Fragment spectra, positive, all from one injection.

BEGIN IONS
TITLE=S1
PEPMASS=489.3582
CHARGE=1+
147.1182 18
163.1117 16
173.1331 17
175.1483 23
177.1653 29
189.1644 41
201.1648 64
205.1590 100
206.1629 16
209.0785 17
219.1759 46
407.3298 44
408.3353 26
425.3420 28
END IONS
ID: Level 3: C30H48O5 | [M+H]+ | euscaphic acid or isomer | CC1CCC2(C(=O)O)CCC3(C)C(=CCC4C5(C)CC(O)C(O)C(C)(C)C5CCC43C)C2C1(C)O The isomer arjunic acid (CC1(C)CCC2(C(=O)O)CCC3(C)C(=CCC4C5(C)CC(O)C(O)C(C)(C)C5CCC43C)C2C1O) fits about as well. Class: Lipids and lipid-like molecules / Prenol lipids. Retention 358 s.
Fragment ions: 163.1117 C11H15O+ | 173.1331 C13H17+ | 175.1483 C13H19+ | 189.1644 C14H21+ | 201.1648 C15H21+ | 205.1590 C14H21O+ | 219.1759 C15H23O+ | 407.3298 C29H43O+ (CH6O4 lost) | 425.3420 C29H45O2+ (CH2O2 + H2O lost)

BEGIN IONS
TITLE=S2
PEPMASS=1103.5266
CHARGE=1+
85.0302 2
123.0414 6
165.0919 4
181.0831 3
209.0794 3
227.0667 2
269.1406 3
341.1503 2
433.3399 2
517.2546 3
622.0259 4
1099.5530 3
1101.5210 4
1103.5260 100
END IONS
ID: Composition C51H84NaO24+; not identified further. Likely class: Steroids and steroid derivatives. This ion alone may not settle the call. (p = 0.97). Retention 361 s.
Fragment ions: 165.0919 C10H13O2+ | 622.0259 C19H19NaO22+•

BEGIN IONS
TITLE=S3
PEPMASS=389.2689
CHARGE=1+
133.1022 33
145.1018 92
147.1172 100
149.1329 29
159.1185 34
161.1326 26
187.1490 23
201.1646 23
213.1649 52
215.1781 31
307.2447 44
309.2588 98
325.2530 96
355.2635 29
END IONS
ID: Composition C24H37O4+; not identified further. Likely class: Steroids and steroid derivatives. (p = 0.96). Retention 374 s.
Fragment ions: 133.1022 C10H13+ | 145.1018 C11H13+ | 147.1172 C11H15+ | 149.1329 C11H17+ | 161.1326 C12H17+ | 187.1490 C14H19+ | 201.1646 C15H21+ (C9H16O4 lost) | 213.1649 C16H21+ (C8H16O4 lost) | 309.2588 C23H33+ (CH4O4 lost) | 325.2530 C23H33O+ (CH2O2 + H2O lost)

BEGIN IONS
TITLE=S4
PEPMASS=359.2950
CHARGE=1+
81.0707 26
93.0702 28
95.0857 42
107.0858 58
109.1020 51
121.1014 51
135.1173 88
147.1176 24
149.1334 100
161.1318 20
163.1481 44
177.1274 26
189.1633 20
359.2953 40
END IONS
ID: Putatively Lithocholic acid (C24H40O3, [M+H-H2O]+): CC(CCC(=O)O)C1CCC2C3CCC4CC(O)CCC4(C)C3CCC12C Isomers are not excluded. Class: Lipids and lipid-like molecules / Steroids and steroid derivatives. Retention 438 s.
Fragment ions: 81.0707 C6H9+ | 93.0702 C7H9+ | 95.0857 C7H11+ | 107.0858 C8H11+ | 109.1020 C8H13+ | 121.1014 C9H13+ | 135.1173 C10H15+ | 147.1176 C11H15+ | 149.1334 C11H17+ | 163.1481 C12H19+ (C12H20O2 lost) | 177.1274 C12H17O+ (C12H22O lost) | 189.1633 C14H21+ (C10H18O2 lost) | 359.2953 C24H39O2+ precursor

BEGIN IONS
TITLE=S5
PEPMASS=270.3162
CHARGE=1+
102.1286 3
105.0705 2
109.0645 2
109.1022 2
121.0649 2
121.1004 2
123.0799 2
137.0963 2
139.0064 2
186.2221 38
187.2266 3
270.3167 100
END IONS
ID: Composition C18H40N+; not identified further. Likely class: Organonitrogen compounds. (p = 0.98). Retention 402 s.
Fragment ions: 102.1286 C6H16N+ (C12H24 lost) | 186.2221 C12H28N+ (C6H12 lost) | 270.3167 C18H40N+ precursor

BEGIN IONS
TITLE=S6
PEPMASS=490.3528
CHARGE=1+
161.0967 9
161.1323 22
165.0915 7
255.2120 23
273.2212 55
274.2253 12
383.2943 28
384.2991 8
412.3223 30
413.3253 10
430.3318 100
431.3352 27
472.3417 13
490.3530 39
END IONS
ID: Ion C29H48NO5+, likely [M+H]+ of C29H47NO5; structure open. Likely class: Steroids and steroid derivatives. (p = 0.94). Retention 313 s.
Fragment ions: 161.0967 C11H13O+ | 161.1323 C12H17+ | 165.0915 C10H13O2+ | 255.2120 C19H27+ | 273.2212 C19H29O+ | 383.2943 C26H39O2+ (C3H9NO3 lost) | 412.3223 C27H42NO2+ (C2H6O3 lost) | 430.3318 C27H44NO3+ (C2H4O2 lost) | 472.3417 C29H46NO4+ (H2O lost) | 490.3530 C29H48NO5+ precursor
Chance of each structure for C29H47NO5 [M+H]+: CC(=O)OC1CC(CO)CNC12OC1CC3C4CCC5CC(O)CCC5(C)C4CCC3(C)C1C2C (in silico) 0.15 | CC(=O)OC1CCC2(C)C(CCC3C2CCC2(C)C3CC3OC4(NCC(CO)CC4O)C(C)C32)C1 (in silico) 0.03 | not listed 0.82

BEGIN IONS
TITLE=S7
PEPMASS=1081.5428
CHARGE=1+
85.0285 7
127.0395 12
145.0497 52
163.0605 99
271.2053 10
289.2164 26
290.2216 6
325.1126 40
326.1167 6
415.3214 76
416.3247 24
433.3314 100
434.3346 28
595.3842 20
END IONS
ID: Composition C51H85O24+; not identified further. Likely class: Steroids and steroid derivatives. (p = 0.99). Retention 360 s.
Fragment ions: 85.0285 C4H5O2+ | 127.0395 C6H7O3+ | 145.0497 C6H9O4+ | 163.0605 C6H11O5+ | 271.2053 C19H27O+ | 289.2164 C19H29O2+ | 325.1126 C12H21O10+ | 415.3214 C27H43O3+ | 433.3314 C27H45O4+ | 595.3842 C33H55O9+

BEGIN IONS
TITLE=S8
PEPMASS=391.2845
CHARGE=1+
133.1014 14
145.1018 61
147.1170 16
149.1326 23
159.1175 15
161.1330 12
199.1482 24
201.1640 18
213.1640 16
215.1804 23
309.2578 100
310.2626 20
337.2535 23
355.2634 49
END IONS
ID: C24H38O4, seen as [M+H]+. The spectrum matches 12-Ketolithocholic acid, CC(CCC(=O)O)C1CCC2C3CCC4CC(O)CCC4(C)C3CC(=O)C12C (MSI level 2). Class: Lipids and lipid-like molecules / Steroids and steroid derivatives. Retention 369 s.
Fragment ions: 133.1014 C10H13+ | 145.1018 C11H13+ | 147.1170 C11H15+ | 149.1326 C11H17+ | 159.1175 C12H15+ | 161.1330 C12H17+ | 199.1482 C15H19+ (C9H20O4 lost) | 201.1640 C15H21+ (C9H18O4 lost) | 213.1640 C16H21+ (C8H18O4 lost) | 215.1804 C16H23+ (C8H16O4 lost) | 309.2578 C23H33+ (CH6O4 lost) | 337.2535 C24H33O+ (3 H2O lost) | 355.2634 C24H35O2+ (2 H2O lost)

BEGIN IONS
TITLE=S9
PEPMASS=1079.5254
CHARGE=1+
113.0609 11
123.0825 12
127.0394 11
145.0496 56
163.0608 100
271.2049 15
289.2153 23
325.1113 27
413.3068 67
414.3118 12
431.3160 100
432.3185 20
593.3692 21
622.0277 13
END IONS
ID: Composition C51H83O24+; not identified further. Likely class: Steroids and steroid derivatives. (p = 0.93). Retention 355 s.
Fragment ions: 113.0609 C6H9O2+ | 127.0394 C6H7O3+ | 145.0496 C6H9O4+ | 163.0608 C6H11O5+ | 271.2049 C19H27O+ | 413.3068 C27H41O3+ | 431.3160 C27H43O4+

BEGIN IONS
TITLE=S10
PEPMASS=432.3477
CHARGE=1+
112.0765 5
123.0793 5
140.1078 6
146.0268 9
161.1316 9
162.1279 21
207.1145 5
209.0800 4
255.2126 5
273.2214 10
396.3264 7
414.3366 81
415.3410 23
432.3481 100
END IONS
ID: Ion C27H46NO3+, likely [M+H]+ of C27H45NO3; structure open. Likely class: Steroids and steroid derivatives. (p = 0.94). Retention 307 s.
Fragment ions: 112.0765 C6H10NO+ | 140.1078 C8H14NO+ | 162.1279 C11H16N+ | 255.2126 C19H27+ (C8H19NO3 lost) | 273.2214 C19H29O+ (C8H17NO2 lost) | 396.3264 C27H42NO+ (2 H2O lost) | 414.3366 C27H44NO2+ (H2O lost) | 432.3481 C27H46NO3+ precursor

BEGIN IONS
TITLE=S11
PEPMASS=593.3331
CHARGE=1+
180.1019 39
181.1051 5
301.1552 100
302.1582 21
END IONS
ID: Ion C33H45N4O6+, likely [M+H]+ of C33H44N4O6; structure open. Likely class: Tetrapyrroles and derivatives. (p = 0.96). Retention 432 s.
Fragment ions: 180.1019 C10H14NO2+ | 301.1552 C17H21N2O3+
Chance of each structure for C33H44N4O6 [M+H]+: Urobilinogen, CCC1=C(C)C(Cc2[nH]c(Cc3[nH]c(CC4NC(=O)C(C)=C4CC)c(C)c3CCC(=O)O)c(CCC(=O)O)c2C)NC1=O 0.45 | not listed 0.55

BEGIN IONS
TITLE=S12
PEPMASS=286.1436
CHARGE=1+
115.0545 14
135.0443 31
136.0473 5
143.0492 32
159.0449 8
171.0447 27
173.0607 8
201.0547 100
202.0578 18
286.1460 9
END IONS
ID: Level 3: C17H19NO3 | [M+H]+ | Piperine or isomer | O=C(C=CC=Cc1ccc2c(c1)OCO2)N1CCCCC1. Compound class: Alkaloids and derivatives. Retention 361 s.
Fragment ions: 115.0545 C9H7+ (C8H13NO3 lost) | 135.0443 C8H7O2+ (C9H13NO lost) | 143.0492 C10H7O+ (C7H13NO2 lost) | 159.0449 C10H7O2+ (C7H13NO lost) | 171.0447 C11H7O2+ (C6H13NO lost) | 173.0607 C11H9O2+ (C6H11NO lost) | 201.0547 C12H9O3+ (C5H11N lost) | 286.1460 C17H20NO3+ precursor

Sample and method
Organism listed for the study: Homo sapiens
Acquired on: maXis
Sample: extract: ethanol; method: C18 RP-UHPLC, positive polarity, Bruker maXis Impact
Title: CIAO C18-LC-MS/MS Positive Polarity
